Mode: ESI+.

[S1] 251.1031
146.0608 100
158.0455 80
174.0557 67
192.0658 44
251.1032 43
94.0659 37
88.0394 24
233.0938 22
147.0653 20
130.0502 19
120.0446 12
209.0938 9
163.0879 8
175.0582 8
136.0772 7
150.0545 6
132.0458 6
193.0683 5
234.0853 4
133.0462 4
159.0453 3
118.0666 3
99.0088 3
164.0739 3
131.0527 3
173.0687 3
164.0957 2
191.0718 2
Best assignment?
Level 3: C12H14N2O4 | [M+H]+ | CC(=O)NC(CC(=O)c1ccccc1N)C(=O)O or isomer. Elutes at 3.9 min.
Peak assignments: 88.0394: C3H6NO2+ | 94.0659: C6H8N+ | 99.0088: C4H3O3+ | 120.0446: C7H6NO+ | 130.0502: C5H8NO3+ | 132.0458: C8H6NO+ | 136.0772: C8H10NO+ | 146.0608: C9H8NO+ | 158.0455: C6H8NO4+ loss of C6H7N | 163.0879: C9H11N2O+ loss of C3H4O3 | 174.0557: C10H8NO2+ loss of C2H7NO2 | 192.0658: C10H10NO3+ loss of C2H5NO | 209.0938: C10H13N2O3+ loss of C2H2O | 233.0938: C12H13N2O3+ loss of H2O | 251.1032: C12H15N2O4+ (precursor)

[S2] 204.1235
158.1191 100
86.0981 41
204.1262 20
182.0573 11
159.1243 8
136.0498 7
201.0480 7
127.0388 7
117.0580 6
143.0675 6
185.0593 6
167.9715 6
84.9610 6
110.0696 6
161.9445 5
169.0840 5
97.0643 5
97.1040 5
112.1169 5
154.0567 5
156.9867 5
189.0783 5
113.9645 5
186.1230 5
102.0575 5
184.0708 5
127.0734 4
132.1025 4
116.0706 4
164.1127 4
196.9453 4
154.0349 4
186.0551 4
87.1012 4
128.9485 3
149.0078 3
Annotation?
Composition C9H18NO4+; not identified further. Likely class: Carboxylic acids and derivatives. Confidence 0.99. Elutes at 4.0 min.
Peak assignments: 116.0706: C5H10NO2+ loss of C4H8O2 | 127.0388: C6H7O3+ loss of C3H11NO | 132.1025: C6H14NO2+ loss of C3H4O2 | 158.1191: C8H16NO2+ loss of CH2O2 | 204.1262: C9H18NO4+ (precursor)

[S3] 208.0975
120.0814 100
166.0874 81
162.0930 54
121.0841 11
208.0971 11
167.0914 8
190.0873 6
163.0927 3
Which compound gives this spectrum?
Putatively N-acetylphenylalanine (C11H13NO3, [M+H]+): C(Cc1ccccc1)(NC(C)=O)C(=O)O Isomers are not excluded. Compound class: Carboxylic acids and derivatives. Elutes at 4.0 min.
Peak assignments: 120.0814: C8H10N+ phenylalanine immonium | 162.0930: C10H12NO+ loss of CH2O2 | 166.0874: C9H12NO2+ loss of C2H2O | 190.0873: C11H12NO2+ loss of H2O | 208.0971: C11H14NO3+ (precursor)

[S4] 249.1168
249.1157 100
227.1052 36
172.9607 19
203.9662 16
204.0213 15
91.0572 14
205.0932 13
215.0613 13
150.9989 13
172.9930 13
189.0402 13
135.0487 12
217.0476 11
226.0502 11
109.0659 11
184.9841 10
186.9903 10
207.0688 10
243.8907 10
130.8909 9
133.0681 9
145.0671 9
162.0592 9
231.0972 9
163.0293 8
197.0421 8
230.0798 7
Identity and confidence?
Not annotated. Elutes at 4.1 min.

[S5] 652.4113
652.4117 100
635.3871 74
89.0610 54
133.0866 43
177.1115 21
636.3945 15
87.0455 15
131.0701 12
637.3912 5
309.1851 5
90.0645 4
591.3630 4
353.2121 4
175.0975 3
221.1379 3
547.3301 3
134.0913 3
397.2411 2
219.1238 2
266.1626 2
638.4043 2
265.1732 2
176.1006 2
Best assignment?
Tentative: HO-PEG14-OH (C28H58O15, [M+NH4]+), OCCOCCOCCOCCOCCOCCOCCOCCOCCOCCOCCOCCOCCOCCO, or a close isomer. Elutes at 4.5 min.
Peak assignments: 87.0455: C4H7O2+ | 89.0610: C4H9O2+ | 131.0701: C6H11O3+ | 133.0866: C6H13O3+ | 175.0975: C8H15O4+ | 353.2121: C23H29O3+ | 635.3871: C28H59O15+ loss of NH3 | 652.4117: C28H62NO15+ (precursor)

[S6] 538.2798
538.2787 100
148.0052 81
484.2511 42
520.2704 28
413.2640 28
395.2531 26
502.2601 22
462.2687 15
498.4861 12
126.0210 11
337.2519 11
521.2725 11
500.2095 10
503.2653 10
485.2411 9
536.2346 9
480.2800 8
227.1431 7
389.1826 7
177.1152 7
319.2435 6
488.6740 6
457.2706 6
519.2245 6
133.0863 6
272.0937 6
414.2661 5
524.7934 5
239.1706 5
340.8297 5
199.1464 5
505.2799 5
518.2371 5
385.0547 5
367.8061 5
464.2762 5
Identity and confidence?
Formula C26H45NO7S, ion [M+Na]+. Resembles Taurocholic acid (CC(CCC(=O)NCCS(=O)(=O)O)C1CCC2C3C(O)CC4CC(O)CCC4(C)C3CC(O)C12C) but not peak for peak; possibly an isomer. Could also be taurohyocholic acid (CC(CCC(=O)NCCS(=O)(=O)O)C1CCC2C3C(O)C(O)C4CC(O)CCC4(C)C3CCC12C). Elutes at 5.8 min.
Peak assignments: 148.0052: C2H7NNaO3S+ | 337.2519: C22H34NaO+ | 395.2531: C22H37NO3S+• | 413.2640: C22H39NO4S+• | 520.2704: C26H43NNaO6S+ loss of H2O | 538.2787: C26H45NNaO7S+ (precursor)

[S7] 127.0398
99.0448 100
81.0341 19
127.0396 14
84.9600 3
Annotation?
Composition C6H7O3+; not identified further. Confidence 0.92. Elutes at 5.9 min.
Peak assignments: 81.0341: C5H5O+ loss of CH2O2 | 99.0448: C5H7O2+ loss of CO | 127.0396: C6H7O3+ (precursor)

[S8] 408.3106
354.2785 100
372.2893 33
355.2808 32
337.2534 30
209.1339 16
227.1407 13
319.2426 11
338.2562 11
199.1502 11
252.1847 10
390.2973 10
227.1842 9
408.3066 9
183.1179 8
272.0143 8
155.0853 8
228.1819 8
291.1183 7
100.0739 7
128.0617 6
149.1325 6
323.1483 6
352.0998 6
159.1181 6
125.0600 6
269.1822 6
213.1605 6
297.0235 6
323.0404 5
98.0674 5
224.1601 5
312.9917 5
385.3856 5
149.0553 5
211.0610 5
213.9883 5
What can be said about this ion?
Composition C24H42NO4+; not identified further. Likely class: Steroids and steroid derivatives. Confidence 0.99. Elutes at 6.2 min.
Peak assignments: 125.0600: C7H9O2+ | 149.1325: C11H17+ | 159.1181: C12H15+ | 183.1179: C14H15+ | 199.1502: C15H19+ | 209.1339: C16H17+ | 319.2426: C24H31+ loss of H11NO4 | 337.2534: C24H33O+ loss of H9NO3

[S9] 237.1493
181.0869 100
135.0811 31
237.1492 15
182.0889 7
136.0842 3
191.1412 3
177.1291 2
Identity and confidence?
Composition C14H21O3+; not identified further. Confidence 1.00. Elutes at 6.3 min.
Peak assignments: 135.0811: C9H11O+ | 181.0869: C10H13O3+ loss of C4H8 | 237.1492: C14H21O3+ (precursor)

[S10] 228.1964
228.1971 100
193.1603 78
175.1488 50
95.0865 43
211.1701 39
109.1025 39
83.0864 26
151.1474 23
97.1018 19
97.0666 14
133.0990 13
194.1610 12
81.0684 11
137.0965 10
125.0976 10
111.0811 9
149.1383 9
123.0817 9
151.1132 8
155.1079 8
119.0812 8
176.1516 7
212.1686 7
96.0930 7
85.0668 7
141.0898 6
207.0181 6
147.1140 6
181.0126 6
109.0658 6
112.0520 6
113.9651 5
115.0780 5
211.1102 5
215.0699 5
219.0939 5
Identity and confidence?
Formula only (level 4): ion C13H26NO2+; adduct uncertain. Elutes at 6.3 min.
Peak assignments: 83.0864: C6H11+ | 95.0865: C7H11+ | 97.1018: C7H13+ | 109.0658: C7H9O+ | 109.1025: C8H13+ | 111.0811: C7H11O+ | 123.0817: C8H11O+ | 125.0976: C8H13O+ | 151.1132: C10H15O+ loss of C3H11NO | 155.1079: C9H15O2+ loss of C4H11N | 175.1488: C13H19+ loss of 2 H2O + NH3 | 193.1603: C13H21O+ loss of H2O + NH3 | 211.1701: C13H23O2+ loss of NH3 | 228.1971: C13H26NO2+ (precursor)

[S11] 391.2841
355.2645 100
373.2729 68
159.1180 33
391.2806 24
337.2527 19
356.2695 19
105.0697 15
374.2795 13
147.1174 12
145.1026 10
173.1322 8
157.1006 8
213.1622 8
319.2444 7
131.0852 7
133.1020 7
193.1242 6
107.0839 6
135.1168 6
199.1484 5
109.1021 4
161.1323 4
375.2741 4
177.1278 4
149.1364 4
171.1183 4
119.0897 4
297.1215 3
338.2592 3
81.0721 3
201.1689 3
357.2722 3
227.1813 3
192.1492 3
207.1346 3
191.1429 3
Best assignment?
Composition C24H39O4+; not identified further. Likely class: Steroids and steroid derivatives. Confidence 1.00. Elutes at 6.4 min.
Peak assignments: 105.0697: C8H9+ | 109.1021: C8H13+ | 133.1020: C10H13+ | 135.1168: C10H15+ | 145.1026: C11H13+ | 147.1174: C11H15+ | 159.1180: C12H15+ | 193.1242: C12H17O2+ | 199.1484: C15H19+ | 319.2444: C24H31+ loss of H8O4 | 337.2527: C24H33O+ loss of 3 H2O | 355.2645: C24H35O2+ loss of 2 H2O

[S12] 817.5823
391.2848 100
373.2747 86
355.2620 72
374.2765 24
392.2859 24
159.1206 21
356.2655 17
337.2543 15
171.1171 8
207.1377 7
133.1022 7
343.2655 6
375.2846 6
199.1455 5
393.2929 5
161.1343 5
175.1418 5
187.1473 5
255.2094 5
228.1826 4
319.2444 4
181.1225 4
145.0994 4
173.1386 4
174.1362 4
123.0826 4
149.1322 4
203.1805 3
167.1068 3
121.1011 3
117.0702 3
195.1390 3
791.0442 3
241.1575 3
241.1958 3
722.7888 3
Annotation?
Composition C48H81O10+; not identified further. Likely class: Steroids and steroid derivatives. Confidence 0.99. Elutes at 6.4 min.
Peak assignments: 133.1022: C10H13+ | 161.1343: C12H17+ | 171.1171: C13H15+ | 319.2444: C24H31+ | 337.2543: C24H33O+ | 343.2655: C23H35O2+ | 373.2747: C24H37O3+ | 391.2848: C24H39O4+

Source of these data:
Organism or sample type: Mus musculus
Instrument: maXis 4G
Preparation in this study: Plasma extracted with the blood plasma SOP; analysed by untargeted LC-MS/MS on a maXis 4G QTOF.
Sample: group: germ-free mouse
Data set: Nobel twin study blood plasma
